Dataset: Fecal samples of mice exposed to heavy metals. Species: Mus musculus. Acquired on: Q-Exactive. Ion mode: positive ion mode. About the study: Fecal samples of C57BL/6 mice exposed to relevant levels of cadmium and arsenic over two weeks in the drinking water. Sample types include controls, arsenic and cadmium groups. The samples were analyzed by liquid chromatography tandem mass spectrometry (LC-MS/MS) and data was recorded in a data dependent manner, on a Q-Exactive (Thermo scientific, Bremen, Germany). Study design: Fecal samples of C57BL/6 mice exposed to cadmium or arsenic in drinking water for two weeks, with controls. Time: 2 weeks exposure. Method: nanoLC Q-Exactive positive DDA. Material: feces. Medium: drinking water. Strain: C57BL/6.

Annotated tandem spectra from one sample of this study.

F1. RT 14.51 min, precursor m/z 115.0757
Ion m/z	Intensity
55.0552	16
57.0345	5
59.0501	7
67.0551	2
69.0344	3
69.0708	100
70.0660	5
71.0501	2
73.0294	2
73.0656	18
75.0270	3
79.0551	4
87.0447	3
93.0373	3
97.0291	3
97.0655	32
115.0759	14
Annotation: Fragments: 97.0655 C6H9O+, 69.0708 C5H9+. Composition C6H11O2+; not identified further. Class: Lactones.

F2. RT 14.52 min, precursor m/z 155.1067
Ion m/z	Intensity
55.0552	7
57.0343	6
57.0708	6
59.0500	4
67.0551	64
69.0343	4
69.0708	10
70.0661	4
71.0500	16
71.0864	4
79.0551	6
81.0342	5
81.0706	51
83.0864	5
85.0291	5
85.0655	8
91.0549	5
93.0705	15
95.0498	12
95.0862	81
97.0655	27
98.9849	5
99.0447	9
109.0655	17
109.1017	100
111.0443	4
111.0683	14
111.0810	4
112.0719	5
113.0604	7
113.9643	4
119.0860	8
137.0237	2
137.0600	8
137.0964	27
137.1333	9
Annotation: Main product ions: 137.0964 C9H13O+, 109.1017 C8H13+, 97.0655 C6H9O+, 95.0862 C7H11+, 81.0706 C6H9+, 67.0551 C5H7+. Composition C9H15O2+; not identified further. May be an in-source fragment.

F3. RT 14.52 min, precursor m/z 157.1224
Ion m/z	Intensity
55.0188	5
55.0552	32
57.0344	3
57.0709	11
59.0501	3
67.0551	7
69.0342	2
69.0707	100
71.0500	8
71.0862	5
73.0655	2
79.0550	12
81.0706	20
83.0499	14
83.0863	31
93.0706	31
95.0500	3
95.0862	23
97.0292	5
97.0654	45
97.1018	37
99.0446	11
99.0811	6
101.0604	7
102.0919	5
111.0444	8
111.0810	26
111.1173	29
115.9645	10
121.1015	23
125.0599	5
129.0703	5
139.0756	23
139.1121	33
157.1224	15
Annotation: Fragment formulas: 139.1121 C9H15O+, 97.1018 C7H13+, 97.0654 C6H9O+, 93.0706 C7H9+, 69.0707 C5H9+, 55.0552 C4H7+. C9H17O2+; most likely C9H16O2 as [M+H]+. No structure assigned. Class: Lactones.
Structure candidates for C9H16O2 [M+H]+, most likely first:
  Hept-trans-2-en-1-yl acetate, CCCCC=CCOC(C)=O: 0.04
  hex-2-en-1-yl propanoate, CCCC=CCOC(=O)CC: 0.04
  Delta-nonalactone, CCCCC1CCCC(=O)O1: 0.04
  Allyl hexanoate, C=CCOC(=O)CCCCC: 0.03
  not listed: 0.85

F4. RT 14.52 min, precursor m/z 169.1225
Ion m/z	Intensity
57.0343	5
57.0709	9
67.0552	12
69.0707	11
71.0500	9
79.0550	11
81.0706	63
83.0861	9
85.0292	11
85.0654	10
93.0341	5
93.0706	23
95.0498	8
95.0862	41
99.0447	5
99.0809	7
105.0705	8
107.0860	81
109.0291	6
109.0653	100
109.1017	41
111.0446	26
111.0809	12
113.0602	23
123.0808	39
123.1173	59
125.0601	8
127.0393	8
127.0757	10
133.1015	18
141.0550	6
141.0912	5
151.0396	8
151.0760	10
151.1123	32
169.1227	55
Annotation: Fragment formulas: 109.0653 C7H9O+, 107.0860 C8H11+. Composition C10H17O2+; not identified further.

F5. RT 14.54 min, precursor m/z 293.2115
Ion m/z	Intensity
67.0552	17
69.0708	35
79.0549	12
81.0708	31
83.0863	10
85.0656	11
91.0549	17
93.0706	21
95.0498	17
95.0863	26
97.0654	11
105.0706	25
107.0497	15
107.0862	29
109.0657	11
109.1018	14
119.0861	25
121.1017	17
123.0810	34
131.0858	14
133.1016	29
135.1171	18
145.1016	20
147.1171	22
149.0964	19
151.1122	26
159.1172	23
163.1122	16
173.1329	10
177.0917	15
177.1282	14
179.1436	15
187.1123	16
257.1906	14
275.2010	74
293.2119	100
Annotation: Assigned ions: 275.2010 C18H27O2+, 123.0810 C8H11O+, 81.0708 C6H9+, 69.0708 C5H9+. C18H29O3+; most likely C18H28O3 as [M+H]+. No structure assigned. Class: Fatty Acyls.

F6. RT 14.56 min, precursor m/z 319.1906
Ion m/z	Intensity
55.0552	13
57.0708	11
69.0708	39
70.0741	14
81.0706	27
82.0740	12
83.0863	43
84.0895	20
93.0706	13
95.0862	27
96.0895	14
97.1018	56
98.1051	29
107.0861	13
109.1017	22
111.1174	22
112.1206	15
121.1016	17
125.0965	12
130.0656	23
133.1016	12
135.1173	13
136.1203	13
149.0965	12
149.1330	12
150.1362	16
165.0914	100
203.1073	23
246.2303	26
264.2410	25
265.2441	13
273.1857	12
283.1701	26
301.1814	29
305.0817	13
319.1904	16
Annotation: Assigned ions: 301.1814 C19H25O3+, 165.0914 C10H13O2+, 97.1018 C7H13+, 83.0863 C6H11+, 81.0706 C6H9+, 69.0708 C5H9+. Composition C19H27O4+; not identified further.

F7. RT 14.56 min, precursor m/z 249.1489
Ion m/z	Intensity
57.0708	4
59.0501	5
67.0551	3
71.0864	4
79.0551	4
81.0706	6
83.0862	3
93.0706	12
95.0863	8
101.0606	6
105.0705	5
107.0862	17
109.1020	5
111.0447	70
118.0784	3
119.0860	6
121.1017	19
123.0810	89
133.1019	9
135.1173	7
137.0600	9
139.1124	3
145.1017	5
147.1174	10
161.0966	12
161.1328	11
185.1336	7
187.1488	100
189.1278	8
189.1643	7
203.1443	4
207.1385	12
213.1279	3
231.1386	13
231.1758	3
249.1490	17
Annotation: Composition C15H21O3+; not identified further.

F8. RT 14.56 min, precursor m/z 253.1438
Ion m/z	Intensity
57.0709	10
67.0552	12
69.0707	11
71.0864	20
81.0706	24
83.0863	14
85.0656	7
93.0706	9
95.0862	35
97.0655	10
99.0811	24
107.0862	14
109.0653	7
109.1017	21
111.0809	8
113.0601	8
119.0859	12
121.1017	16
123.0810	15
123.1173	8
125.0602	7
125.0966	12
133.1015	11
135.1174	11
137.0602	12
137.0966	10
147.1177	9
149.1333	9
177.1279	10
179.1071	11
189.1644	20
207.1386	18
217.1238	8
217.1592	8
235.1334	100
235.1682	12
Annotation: Main product ions: 235.1334 C14H19O3+, 109.1017 C8H13+, 99.0811 C6H11O+, 95.0862 C7H11+, 81.0706 C6H9+, 71.0864 C5H11+. C14H21O4+; most likely C14H20O4 as [M+H]+. No structure assigned.

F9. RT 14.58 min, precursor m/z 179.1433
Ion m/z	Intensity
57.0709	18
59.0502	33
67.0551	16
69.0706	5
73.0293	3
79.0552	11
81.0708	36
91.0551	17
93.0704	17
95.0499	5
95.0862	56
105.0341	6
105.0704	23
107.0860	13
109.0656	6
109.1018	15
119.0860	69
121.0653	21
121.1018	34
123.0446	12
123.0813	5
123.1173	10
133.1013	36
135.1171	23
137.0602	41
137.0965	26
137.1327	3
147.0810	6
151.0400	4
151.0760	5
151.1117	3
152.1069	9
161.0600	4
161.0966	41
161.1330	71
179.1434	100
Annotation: Composition C12H19O+; not identified further.

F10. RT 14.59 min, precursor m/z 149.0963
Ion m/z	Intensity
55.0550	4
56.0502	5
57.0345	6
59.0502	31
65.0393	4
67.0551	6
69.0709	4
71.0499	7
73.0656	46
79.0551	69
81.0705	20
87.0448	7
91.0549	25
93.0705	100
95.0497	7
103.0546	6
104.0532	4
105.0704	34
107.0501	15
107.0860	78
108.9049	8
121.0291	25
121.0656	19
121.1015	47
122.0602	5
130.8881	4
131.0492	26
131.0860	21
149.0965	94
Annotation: Assigned ions: 121.1015 C9H13+, 107.0860 C8H11+, 105.0704 C8H9+, 93.0705 C7H9+, 79.0551 C6H7+, 73.0656 C4H9O+. Composition C10H13O+; not identified further.

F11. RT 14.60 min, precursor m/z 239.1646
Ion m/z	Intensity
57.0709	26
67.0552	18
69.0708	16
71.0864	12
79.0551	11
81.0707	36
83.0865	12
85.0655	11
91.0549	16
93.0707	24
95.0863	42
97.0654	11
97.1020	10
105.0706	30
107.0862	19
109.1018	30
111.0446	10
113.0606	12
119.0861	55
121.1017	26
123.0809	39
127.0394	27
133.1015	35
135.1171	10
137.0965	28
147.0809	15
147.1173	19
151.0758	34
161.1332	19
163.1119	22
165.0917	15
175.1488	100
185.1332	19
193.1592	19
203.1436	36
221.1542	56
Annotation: Peaks explained: 221.1542 C14H21O2+, 175.1488 C13H19+, 119.0861 C9H11+, 95.0863 C7H11+. Composition C14H23O3+; not identified further.

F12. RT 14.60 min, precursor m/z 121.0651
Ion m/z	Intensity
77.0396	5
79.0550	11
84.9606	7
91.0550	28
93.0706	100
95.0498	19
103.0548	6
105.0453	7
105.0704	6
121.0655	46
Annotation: Fragment formulas: 93.0706 C7H9+, 91.0550 C7H7+. Composition C8H9O+; not identified further.

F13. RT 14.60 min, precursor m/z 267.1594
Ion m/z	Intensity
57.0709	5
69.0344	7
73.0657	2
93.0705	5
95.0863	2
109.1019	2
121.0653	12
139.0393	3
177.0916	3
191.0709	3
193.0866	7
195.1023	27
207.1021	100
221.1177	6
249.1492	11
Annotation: Composition C15H23O4+; not identified further.

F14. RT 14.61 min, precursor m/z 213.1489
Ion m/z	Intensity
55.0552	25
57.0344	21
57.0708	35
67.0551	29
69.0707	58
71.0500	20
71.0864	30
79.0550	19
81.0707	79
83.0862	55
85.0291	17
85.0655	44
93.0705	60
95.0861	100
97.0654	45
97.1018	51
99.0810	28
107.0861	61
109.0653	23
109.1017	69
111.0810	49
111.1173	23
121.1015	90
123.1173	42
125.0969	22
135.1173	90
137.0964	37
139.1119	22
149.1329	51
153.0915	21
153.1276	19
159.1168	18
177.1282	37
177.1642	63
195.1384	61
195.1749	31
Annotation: Fragments: 135.1173 C10H15+, 121.1015 C9H13+, 95.0861 C7H11+, 81.0707 C6H9+. Composition C12H21O3+; not identified further.

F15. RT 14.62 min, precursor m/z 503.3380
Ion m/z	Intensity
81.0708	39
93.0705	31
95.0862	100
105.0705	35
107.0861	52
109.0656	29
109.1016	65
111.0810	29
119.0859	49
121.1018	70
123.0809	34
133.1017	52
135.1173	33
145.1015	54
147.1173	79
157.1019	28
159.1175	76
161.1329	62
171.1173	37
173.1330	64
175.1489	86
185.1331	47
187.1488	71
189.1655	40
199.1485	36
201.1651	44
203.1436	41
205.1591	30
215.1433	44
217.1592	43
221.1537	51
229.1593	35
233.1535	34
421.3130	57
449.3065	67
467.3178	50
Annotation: Fragment formulas: 175.1489 C13H19+, 147.1173 C11H15+, 95.0862 C7H11+. Formula C30H46O6, ion [M+H]+. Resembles ilexgeninA (CC1CCC2(C(=O)O)CCC3(C)C(=CCC4C5(C)CCC(O)C(C)(C(=O)O)C5CCC43C)C2C1(C)O) but not peak for peak; possibly an isomer. Class: Lipids and lipid-like molecules > Prenol lipids.

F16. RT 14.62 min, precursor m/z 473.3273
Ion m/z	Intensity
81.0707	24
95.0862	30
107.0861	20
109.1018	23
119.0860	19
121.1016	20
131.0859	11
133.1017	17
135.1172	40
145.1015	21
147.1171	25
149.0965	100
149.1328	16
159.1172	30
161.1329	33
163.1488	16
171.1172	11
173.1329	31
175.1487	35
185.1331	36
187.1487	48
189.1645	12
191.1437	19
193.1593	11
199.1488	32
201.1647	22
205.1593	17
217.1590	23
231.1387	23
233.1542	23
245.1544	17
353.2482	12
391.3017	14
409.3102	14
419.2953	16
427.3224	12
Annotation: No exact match. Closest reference: a known compound, C=C(C)C1CCC2(C(=O)O)CCC3(C)C(CCC4C5(C)CCC(=O)C(C)(C)C5C(O)CC43C)C12 ([M+H]+ 471.3469), shifted by +1.9793 (+O -CH2). (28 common, 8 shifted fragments) Formula C29H44O5, [M+H]+. The link is tentative.

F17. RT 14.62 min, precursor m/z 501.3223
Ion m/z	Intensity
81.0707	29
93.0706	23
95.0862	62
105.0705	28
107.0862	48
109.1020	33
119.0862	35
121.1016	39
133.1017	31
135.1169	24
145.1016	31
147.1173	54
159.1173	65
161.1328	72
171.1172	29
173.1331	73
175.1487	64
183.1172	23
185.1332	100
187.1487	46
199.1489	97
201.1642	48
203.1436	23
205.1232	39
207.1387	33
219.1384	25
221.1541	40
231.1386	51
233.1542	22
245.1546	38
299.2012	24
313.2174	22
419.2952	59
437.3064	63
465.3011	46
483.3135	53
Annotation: Fragment formulas: 199.1489 C15H19+, 185.1332 C14H17+, 173.1331 C13H17+, 161.1328 C12H17+. Level 3: related to the [M+H]+ ion of ilexgeninA, CC1CCC2(C(=O)O)CCC3(C)C(=CCC4C5(C)CCC(O)C(C)(C(=O)O)C5CCC43C)C2C1(C)O, with -H2 (-2.0157 Da). (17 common, 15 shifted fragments) Ion C30H45O6+, neutral C30H44O6. Treat the relationship as a lead only.

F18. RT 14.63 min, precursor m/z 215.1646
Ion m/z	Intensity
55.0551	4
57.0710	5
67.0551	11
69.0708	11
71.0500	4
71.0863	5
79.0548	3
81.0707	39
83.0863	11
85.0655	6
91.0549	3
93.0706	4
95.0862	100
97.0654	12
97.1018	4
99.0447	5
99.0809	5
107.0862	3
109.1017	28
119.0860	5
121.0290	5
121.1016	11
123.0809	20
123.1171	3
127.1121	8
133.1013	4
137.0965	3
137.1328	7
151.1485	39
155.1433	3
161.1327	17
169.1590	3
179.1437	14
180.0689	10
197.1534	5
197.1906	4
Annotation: Fragment formulas: 179.1437 C12H19O+, 161.1327 C12H17+, 109.1017 C8H13+, 97.0654 C6H9O+, 95.0862 C7H11+, 81.0707 C6H9+. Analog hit: 3-Hydroxydecanoic acid | CCCCCCCC(O)CC(=O)O | [M+H]+ | delta +26.0157 | +C2H2. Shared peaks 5, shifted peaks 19. That gives C12H22O3 ([M+H]+). The scaffold is a hypothesis.
